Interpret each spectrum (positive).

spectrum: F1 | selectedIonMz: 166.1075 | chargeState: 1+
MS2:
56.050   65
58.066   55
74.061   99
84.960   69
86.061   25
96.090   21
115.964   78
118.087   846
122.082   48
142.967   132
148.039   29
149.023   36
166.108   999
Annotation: The ion is C6H16NO4+. tR 490 s.
Ranked candidates for C6H15NO4 [M+H]+: 2-hydroxy-N,N-bis(2-hydroxyethyl)ethanamine oxide, [O-][N+](CCO)(CCO)CCO 0.48 | not listed 0.52
Assigned peaks: 56.050 = C3H6N+ (C3H10O4 lost) | 58.066 = C3H8N+ (C3H8O4 lost) | 74.061 = C3H8NO+ (C3H8O3 lost) | 118.087 = C5H12NO2+ (CH4O2 lost) | 122.082 = C4H12NO3+ (C2H4O lost) | 166.108 = C6H16NO4+ precursor

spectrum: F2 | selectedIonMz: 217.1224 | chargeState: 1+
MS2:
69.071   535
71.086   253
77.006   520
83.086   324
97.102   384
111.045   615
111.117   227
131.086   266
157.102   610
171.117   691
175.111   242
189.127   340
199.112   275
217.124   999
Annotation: The ion is C14H17O2+. tR 491 s.
Assigned peaks: 69.071 = C5H9+ (C9H8O2 lost) | 71.086 = C5H11+ (C9H6O2 lost) | 83.086 = C6H11+ (C8H6O2 lost) | 97.102 = C7H13+ (C7H4O2 lost) | 111.045 = C6H7O2+ (C8H10 lost) | 131.086 = C10H11+ (C4H6O2 lost) | 157.102 = C12H13+ (C2H4O2 lost) | 171.117 = C13H15+ (CH2O2 lost) | 175.111 = C12H15O+ (C2H2O lost) | 199.112 = C14H15O+ (H2O lost) | 217.124 = C14H17O2+ precursor

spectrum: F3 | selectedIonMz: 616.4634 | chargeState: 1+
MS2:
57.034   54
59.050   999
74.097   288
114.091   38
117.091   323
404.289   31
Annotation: The ion is C30H66NO11+. Likely class: Organooxygen compounds. tR 497 s.
Assigned peaks: 57.034 = C3H5O+ | 59.050 = C3H7O+ | 117.091 = C6H13O2+

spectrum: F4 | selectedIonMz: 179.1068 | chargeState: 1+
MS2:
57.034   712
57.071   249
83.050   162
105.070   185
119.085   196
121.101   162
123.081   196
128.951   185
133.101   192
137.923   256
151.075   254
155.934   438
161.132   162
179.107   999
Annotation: The ion is C11H15O2+. tR 503 s.
Assigned peaks: 57.034 = C3H5O+ (C8H10O lost) | 57.071 = C4H9+ (C7H6O2 lost) | 83.050 = C5H7O+ (C6H8O lost) | 105.070 = C8H9+ (C3H6O2 lost) | 119.085 = C9H11+ (C2H4O2 lost) | 121.101 = C9H13+ (C2H2O2 lost) | 123.081 = C8H11O+ (C3H4O lost) | 133.101 = C10H13+ (CH2O2 lost) | 179.107 = C11H15O2+ precursor

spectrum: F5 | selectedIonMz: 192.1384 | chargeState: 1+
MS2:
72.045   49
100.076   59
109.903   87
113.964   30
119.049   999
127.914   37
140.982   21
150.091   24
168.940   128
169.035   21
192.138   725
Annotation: The ion is C12H18NO+. Likely class: Benzene and substituted derivatives. tR 503 s.
Assigned peaks: 72.045 = C3H6NO+ (C9H12 lost) | 100.076 = C5H10NO+ (C7H8 lost) | 119.049 = C8H7O+ (C4H11N lost) | 192.138 = C12H18NO+ precursor

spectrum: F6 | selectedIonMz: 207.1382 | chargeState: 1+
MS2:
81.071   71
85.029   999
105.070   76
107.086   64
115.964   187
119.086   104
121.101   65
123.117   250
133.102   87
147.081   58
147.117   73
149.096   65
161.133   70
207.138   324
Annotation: The ion is C13H19O2+. tR 503 s.
Assigned peaks: 81.071 = C6H9+ (C7H10O2 lost) | 85.029 = C4H5O2+ (C9H14 lost) | 105.070 = C8H9+ (C5H10O2 lost) | 107.086 = C8H11+ (C5H8O2 lost) | 119.086 = C9H11+ (C4H8O2 lost) | 121.101 = C9H13+ (C4H6O2 lost) | 123.117 = C9H15+ (C4H4O2 lost) | 133.102 = C10H13+ (C3H6O2 lost) | 147.081 = C10H11O+ (C3H8O lost) | 147.117 = C11H15+ (C2H4O2 lost) | 149.096 = C10H13O+ (C3H6O lost) | 161.133 = C12H17+ (CH2O2 lost) | 207.138 = C13H19O2+ precursor

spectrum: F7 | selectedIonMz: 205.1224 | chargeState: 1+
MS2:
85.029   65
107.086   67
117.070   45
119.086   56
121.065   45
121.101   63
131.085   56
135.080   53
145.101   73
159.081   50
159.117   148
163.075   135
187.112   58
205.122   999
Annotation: The ion is C13H17O2+. tR 510 s.
Assigned peaks: 85.029 = C4H5O2+ (C9H12 lost) | 107.086 = C8H11+ (C5H6O2 lost) | 117.070 = C9H9+ (C4H8O2 lost) | 119.086 = C9H11+ (C4H6O2 lost) | 121.065 = C8H9O+ (C5H8O lost) | 121.101 = C9H13+ (C4H4O2 lost) | 131.085 = C10H11+ (C3H6O2 lost) | 135.080 = C9H11O+ (C4H6O lost) | 145.101 = C11H13+ (C2H4O2 lost) | 159.081 = C11H11O+ (C2H6O lost) | 159.117 = C12H15+ (CH2O2 lost) | 163.075 = C10H11O2+ (C3H6 lost) | 187.112 = C13H15O+ (H2O lost) | 205.122 = C13H17O2+ precursor

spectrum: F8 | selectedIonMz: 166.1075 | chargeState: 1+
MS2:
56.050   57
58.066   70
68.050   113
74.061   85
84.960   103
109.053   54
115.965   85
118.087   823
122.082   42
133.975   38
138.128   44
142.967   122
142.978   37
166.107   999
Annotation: The ion is C6H16NO4+. tR 512 s.
Ranked candidates for C6H15NO4 [M+H]+: 2-hydroxy-N,N-bis(2-hydroxyethyl)ethanamine oxide, [O-][N+](CCO)(CCO)CCO 0.48 | not listed 0.52
Assigned peaks: 56.050 = C3H6N+ (C3H10O4 lost) | 58.066 = C3H8N+ (C3H8O4 lost) | 68.050 = C4H6N+ (C2H10O4 lost) | 74.061 = C3H8NO+ (C3H8O3 lost) | 118.087 = C5H12NO2+ (CH4O2 lost) | 122.082 = C4H12NO3+ (C2H4O lost) | 166.107 = C6H16NO4+ precursor

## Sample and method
Source given for the study: environmental samples
MS platform: Q Exactive HF
Preparation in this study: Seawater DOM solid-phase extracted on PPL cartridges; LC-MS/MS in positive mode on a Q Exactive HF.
Extract: PPL solid-phase extraction
Method: LC-MS/MS positive mode, Q Exactive HF
Setting: incubation experiment E1
Material: seawater dissolved organic matter
Dataset: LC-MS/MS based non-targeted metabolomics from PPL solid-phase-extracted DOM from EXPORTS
Tags: DOM, LC-MS/MS
Repository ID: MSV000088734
